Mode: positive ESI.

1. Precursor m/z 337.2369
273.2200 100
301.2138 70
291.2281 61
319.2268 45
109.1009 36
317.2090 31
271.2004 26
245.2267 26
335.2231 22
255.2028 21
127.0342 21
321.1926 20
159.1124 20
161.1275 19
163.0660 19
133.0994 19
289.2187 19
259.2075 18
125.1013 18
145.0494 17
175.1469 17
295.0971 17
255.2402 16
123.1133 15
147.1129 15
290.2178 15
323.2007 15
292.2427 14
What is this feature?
Composition C20H33O4+; not identified further. (p = 1.00). Observed at 4.8 min.

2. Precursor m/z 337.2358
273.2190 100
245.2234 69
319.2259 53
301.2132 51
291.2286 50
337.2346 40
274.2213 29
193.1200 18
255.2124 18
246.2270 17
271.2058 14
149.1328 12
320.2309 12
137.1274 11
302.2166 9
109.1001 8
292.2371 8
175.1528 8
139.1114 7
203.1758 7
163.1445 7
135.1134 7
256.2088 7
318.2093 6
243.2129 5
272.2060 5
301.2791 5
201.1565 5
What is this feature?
C20H33O4+; most likely C20H32O4 as [M+H]+. No structure assigned. (p = 0.97). Observed at 4.8 min.

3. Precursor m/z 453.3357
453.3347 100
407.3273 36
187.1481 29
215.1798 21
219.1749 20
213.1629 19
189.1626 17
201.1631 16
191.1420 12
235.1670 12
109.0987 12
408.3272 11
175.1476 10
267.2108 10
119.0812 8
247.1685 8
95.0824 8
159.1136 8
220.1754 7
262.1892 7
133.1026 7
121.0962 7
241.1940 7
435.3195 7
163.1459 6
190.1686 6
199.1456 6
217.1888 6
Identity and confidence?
Composition C30H45O3+; not identified further. (p = 1.00). Observed at 5.0 min.

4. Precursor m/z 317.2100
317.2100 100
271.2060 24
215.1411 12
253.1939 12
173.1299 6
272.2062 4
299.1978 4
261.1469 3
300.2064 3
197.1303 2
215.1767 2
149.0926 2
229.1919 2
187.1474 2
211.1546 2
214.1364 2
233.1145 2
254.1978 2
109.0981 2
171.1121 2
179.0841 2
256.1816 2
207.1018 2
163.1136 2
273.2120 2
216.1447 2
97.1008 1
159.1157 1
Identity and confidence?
Composition C20H29O3+; not identified further. Class: Prenol lipids. (p = 0.99). Observed at 5.1 min.

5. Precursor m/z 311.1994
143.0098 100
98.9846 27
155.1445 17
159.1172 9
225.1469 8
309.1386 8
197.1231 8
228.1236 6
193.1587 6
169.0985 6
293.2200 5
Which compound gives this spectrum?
Unassigned. Observed at 5.1 min.

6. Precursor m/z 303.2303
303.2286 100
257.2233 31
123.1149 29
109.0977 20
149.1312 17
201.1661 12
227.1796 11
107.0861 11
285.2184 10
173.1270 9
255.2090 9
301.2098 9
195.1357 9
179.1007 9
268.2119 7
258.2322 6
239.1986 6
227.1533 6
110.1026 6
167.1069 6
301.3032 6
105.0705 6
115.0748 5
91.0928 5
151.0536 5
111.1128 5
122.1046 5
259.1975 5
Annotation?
Composition C20H31O2+; not identified further. (p = 0.97). Observed at 5.4 min.

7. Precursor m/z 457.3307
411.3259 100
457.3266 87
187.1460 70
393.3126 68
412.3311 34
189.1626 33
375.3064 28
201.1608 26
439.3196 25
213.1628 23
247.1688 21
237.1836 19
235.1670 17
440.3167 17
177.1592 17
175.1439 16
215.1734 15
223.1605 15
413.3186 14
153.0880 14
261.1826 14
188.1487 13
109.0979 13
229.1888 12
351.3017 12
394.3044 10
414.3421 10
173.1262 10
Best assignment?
Composition C29H45O4+; not identified further. (p = 0.97). Observed at 5.5 min.

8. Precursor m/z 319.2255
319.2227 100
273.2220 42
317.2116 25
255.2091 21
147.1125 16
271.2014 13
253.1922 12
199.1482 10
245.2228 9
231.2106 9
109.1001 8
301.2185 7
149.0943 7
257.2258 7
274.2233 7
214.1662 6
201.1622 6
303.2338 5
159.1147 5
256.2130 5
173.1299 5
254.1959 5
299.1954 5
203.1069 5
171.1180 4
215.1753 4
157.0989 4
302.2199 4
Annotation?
Composition C20H31O3+; not identified further. (p = 1.00). Observed at 5.8 min.

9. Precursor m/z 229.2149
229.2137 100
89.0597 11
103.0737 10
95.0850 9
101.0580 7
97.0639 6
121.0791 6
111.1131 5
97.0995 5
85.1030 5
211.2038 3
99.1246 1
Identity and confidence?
Composition C14H29O2+; not identified further. Class: Fatty Acyls. (p = 1.00). Observed at 7.0 min.

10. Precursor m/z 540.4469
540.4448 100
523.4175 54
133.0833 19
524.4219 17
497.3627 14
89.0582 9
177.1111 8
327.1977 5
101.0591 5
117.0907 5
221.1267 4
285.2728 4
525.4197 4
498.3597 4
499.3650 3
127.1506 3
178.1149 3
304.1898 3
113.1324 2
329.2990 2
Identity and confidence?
Composition C28H62NO8+; not identified further. Another ion of the same compound would help confirm this. (p = 0.93). Observed at 7.4 min.

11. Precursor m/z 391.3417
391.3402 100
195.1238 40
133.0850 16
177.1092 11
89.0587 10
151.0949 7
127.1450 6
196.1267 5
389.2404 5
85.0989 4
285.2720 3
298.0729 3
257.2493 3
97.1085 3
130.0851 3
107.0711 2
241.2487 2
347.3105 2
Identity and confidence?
Composition C22H47O5+; not identified further. Class: Organooxygen compounds. May be an in-source fragment. (p = 1.00). Observed at 7.4 min.

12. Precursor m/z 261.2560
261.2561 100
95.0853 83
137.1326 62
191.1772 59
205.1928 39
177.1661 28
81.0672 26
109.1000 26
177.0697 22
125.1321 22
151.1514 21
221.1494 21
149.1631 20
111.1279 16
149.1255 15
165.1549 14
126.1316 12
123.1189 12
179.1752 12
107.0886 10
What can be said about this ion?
Composition C19H33+; not identified further. (p = 0.94). Observed at 7.6 min.

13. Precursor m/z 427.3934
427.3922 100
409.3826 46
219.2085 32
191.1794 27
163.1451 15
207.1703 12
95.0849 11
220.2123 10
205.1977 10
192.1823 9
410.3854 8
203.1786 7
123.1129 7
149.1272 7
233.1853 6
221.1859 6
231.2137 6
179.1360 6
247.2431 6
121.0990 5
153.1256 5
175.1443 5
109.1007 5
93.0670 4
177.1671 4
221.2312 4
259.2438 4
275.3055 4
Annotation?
Composition C30H51O+; not identified further. Class: Prenol lipids. (p = 1.00). Observed at 7.9 min.

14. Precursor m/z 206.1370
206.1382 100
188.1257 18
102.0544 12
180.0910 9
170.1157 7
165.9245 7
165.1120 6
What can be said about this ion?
Composition C9H20NO4+; not identified further. (p = 0.92). Observed at 8.1 min.

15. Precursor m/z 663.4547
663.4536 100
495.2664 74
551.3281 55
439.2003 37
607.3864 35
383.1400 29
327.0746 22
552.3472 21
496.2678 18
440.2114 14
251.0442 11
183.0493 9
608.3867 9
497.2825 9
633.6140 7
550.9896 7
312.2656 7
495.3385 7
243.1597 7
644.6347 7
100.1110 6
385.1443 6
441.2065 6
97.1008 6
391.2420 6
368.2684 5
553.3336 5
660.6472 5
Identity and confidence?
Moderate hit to Tris(2,4-di-tert-butylphenyl)phosphate, CC(C)(C)c1ccc(OP(=O)(Oc2ccc(C(C)(C)C)cc2C(C)(C)C)Oc2ccc(C(C)(C)C)cc2C(C)(C)C)c(C(C)(C)C)c1; C42H63O4P as [M+H]+. The formula is firmer than the structure. (Organic acids and derivatives > Organic phosphoric acids and derivatives). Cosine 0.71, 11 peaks. Observed at 9.4 min.

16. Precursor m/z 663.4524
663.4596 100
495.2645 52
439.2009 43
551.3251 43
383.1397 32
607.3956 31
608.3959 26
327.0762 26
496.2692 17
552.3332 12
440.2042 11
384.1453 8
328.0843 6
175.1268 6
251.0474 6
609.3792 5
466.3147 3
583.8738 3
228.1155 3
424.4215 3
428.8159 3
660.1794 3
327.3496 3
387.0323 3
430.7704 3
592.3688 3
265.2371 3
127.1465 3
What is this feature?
Formula C42H63O4P, ion [M+H]+. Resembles Tris(2,4-di-tert-butylphenyl)phosphate (CC(C)(C)c1ccc(OP(=O)(Oc2ccc(C(C)(C)C)cc2C(C)(C)C)Oc2ccc(C(C)(C)C)cc2C(C)(C)C)c(C(C)(C)C)c1) but not peak for peak; possibly an isomer. (Organic acids and derivatives / Organic phosphoric acids and derivatives). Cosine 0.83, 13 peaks. Observed at 9.4 min.

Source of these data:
Organism: Homo sapiens
MS platform: maXis
Preparation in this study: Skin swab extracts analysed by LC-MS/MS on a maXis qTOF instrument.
Material: skin swab extract
Data set: skin swabs
Accession: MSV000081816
